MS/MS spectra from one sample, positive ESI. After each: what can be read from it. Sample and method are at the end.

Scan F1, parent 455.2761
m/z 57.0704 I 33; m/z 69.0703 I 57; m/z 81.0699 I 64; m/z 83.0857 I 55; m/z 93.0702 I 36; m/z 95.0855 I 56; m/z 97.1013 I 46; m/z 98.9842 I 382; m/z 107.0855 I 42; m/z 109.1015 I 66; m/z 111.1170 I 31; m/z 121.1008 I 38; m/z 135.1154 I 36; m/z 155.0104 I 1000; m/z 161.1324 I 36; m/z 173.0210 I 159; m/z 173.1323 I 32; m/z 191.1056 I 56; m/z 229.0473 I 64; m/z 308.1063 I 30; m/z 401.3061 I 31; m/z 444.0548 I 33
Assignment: Likely formula C21H43O8P ([M+H]+, ion C21H44O8P+). Eluted at 6.2 min.
Peaks:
  69.0703 = C5H9+
  81.0699 = C6H9+
  83.0857 = C6H11+
  95.0855 = C7H11+
  97.1013 = C7H13+
  98.9842 = H4O4P+
  107.0855 = C8H11+
  109.1015 = C8H13+
  155.0104 = C3H8O5P+
  173.0210 = C3H10O6P+
  191.1056 = C12H15O2+
  229.0473 = C6H14O7P+

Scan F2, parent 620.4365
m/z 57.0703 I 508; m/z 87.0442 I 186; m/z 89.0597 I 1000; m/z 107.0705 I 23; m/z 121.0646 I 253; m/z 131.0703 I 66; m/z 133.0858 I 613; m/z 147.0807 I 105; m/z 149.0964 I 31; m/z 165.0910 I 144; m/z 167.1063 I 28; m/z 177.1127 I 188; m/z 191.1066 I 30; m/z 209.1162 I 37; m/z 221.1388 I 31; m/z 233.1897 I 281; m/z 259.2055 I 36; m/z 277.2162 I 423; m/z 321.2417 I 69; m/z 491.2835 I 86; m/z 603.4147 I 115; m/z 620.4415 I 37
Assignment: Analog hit: Nonoxynol-9 | CCCCCCCCCc1ccc(OCCOCCOCCOCCOCCOCCOCCOCCOCCO)cc1 | [M+NH4]+ | delta -14.0157 | -CH2. (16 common, 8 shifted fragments) That gives C32H58O10 ([M+NH4]+). Reads as one CH2 fewer (demethylated form or lower homolog). Eluted at 6.3 min.
Peaks:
  57.0703 = C4H9+
  87.0442 = C4H7O2+
  89.0597 = C4H9O2+
  107.0705 = C4H11O3+
  121.0646 = C8H9O+
  131.0703 = C6H11O3+
  133.0858 = C6H13O3+
  147.0807 = C10H11O+
  149.0964 = C10H13O+
  165.0910 = C10H13O2+
  177.1127 = C8H17O4+
  191.1066 = C12H15O2+
  209.1162 = C12H17O3+
  221.1388 = C10H21O5+
  233.1897 = C16H25O+
  259.2055 = C18H27O+
  277.2162 = C18H29O2+
  321.2417 = C20H33O3+
  491.2835 = C24H43O10+
  620.4415 = C32H62NO10+ precursor

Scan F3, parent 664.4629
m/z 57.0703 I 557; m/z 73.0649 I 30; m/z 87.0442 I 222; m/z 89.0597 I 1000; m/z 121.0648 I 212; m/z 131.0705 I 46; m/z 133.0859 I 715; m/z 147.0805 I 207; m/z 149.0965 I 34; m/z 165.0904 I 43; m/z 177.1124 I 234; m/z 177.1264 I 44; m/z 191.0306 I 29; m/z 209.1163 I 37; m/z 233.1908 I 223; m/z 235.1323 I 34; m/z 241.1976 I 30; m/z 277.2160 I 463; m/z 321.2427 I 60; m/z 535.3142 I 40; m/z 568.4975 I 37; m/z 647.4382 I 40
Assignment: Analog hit: Nonoxynol-9 | CCCCCCCCCc1ccc(OCCOCCOCCOCCOCCOCCOCCOCCOCCO)cc1 | [M+NH4]+ | delta +30.0106 | +CH2O. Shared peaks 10, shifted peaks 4. So [M+NH4]+ of C34H62O11. The scaffold is a hypothesis. Eluted at 6.3 min.
Peaks:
  57.0703 = C4H9+
  87.0442 = C4H7O2+
  89.0597 = C4H9O2+
  121.0648 = C8H9O+
  131.0705 = C6H11O3+
  133.0859 = C6H13O3+
  147.0805 = C10H11O+
  149.0965 = C10H13O+
  165.0904 = C10H13O2+
  177.1124 = C8H17O4+
  209.1163 = C12H17O3+
  277.2160 = C18H29O2+
  321.2427 = C20H33O3+
  647.4382 = C34H63O11+

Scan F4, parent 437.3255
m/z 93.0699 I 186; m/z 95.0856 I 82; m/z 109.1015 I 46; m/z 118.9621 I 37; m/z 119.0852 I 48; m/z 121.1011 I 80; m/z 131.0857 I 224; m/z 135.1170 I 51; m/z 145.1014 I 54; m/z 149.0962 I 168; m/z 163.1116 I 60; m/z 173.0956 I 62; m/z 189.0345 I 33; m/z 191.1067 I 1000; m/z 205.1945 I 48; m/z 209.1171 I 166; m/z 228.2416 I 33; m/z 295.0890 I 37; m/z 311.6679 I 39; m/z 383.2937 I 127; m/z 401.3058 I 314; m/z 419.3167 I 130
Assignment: Best ion formula, uncertain: C26H45O5+. This ion alone may not settle the call. Eluted at 6.3 min.
Peaks:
  93.0699 = C7H9+
  95.0856 = C7H11+
  109.1015 = C8H13+
  119.0852 = C9H11+
  121.1011 = C9H13+
  131.0857 = C10H11+
  135.1170 = C10H15+
  145.1014 = C11H13+
  149.0962 = C10H13O+
  163.1116 = C11H15O+
  173.0956 = C12H13O+
  191.1067 = C12H15O2+
  205.1945 = C15H25+
  209.1171 = C12H17O3+
  383.2937 = C26H39O2+
  401.3058 = C26H41O3+
  419.3167 = C26H43O4+

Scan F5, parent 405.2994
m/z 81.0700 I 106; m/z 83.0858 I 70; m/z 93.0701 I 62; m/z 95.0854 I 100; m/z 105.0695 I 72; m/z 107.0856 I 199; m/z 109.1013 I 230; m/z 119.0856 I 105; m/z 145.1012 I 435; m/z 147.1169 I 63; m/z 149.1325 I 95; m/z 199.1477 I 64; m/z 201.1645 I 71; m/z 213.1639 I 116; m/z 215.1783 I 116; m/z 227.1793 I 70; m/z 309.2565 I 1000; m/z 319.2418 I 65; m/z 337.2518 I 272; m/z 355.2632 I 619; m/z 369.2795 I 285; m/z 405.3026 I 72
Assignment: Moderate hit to methyl (3alpha)-3-hydroxy-12-oxocholan-24-oate, C1CC2C(CC(=O)C3(C)C(C(C)CCC(=O)OC)CCC23)C2(C)CCC(O)CC12; C25H40O4 as [M+H]+. The formula is firmer than the structure. Eluted at 6.3 min.
Peaks:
  81.0700 = C6H9+
  93.0701 = C7H9+
  95.0854 = C7H11+
  105.0695 = C8H9+
  107.0856 = C8H11+
  109.1013 = C8H13+
  119.0856 = C9H11+
  145.1012 = C11H13+
  147.1169 = C11H15+
  149.1325 = C11H17+
  199.1477 = C15H19+
  201.1645 = C15H21+
  213.1639 = C16H21+
  227.1793 = C17H23+
  309.2565 = C23H33+
  319.2418 = C24H31+
  337.2518 = C24H33O+
  355.2632 = C24H35O2+
  369.2795 = C25H37O2+
  405.3026 = C25H41O4+ precursor

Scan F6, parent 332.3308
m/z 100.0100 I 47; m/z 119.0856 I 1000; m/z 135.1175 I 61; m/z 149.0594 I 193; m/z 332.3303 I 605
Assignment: Composition C23H42N+; not identified further. Eluted at 6.5 min.
Peaks:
  119.0856 = C9H11+
  135.1175 = C10H15+
  332.3303 = C23H42N+ precursor
Candidates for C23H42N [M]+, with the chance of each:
  dodecyl-[(4-ethylphenyl)methyl]-dimethylazanium, CCCCCCCCCCCC[N+](C)(C)Cc1ccc(CC)cc1 (12%)
  not listed (88%)

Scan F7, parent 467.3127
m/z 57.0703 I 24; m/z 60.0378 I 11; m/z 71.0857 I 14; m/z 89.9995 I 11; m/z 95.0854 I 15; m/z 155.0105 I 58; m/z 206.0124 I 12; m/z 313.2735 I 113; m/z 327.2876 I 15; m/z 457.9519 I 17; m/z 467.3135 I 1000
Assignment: Composition C28H44NaO4+; not identified further. This ion alone may not settle the call. Eluted at 6.4 min.
Peaks:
  57.0703 = C4H9+
  71.0857 = C5H11+
  95.0854 = C7H11+
  313.2735 = C19H37O3+
  467.3135 = C28H44NaO4+ precursor

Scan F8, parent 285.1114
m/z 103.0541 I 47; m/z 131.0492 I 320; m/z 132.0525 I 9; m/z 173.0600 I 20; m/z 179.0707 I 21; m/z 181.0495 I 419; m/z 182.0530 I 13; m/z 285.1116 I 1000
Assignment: Likely formula C17H16O4 ([M+H]+, ion C17H17O4+). Eluted at 6.4 min.
Peaks:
  103.0541 = C8H7+
  131.0492 = C9H7O+
  173.0600 = C11H9O2+
  179.0707 = C10H11O3+
  181.0495 = C9H9O4+
  285.1116 = C17H17O4+ precursor

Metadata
Species: Rattus norvegicus
MS platform: maXis
Material: feces
Method: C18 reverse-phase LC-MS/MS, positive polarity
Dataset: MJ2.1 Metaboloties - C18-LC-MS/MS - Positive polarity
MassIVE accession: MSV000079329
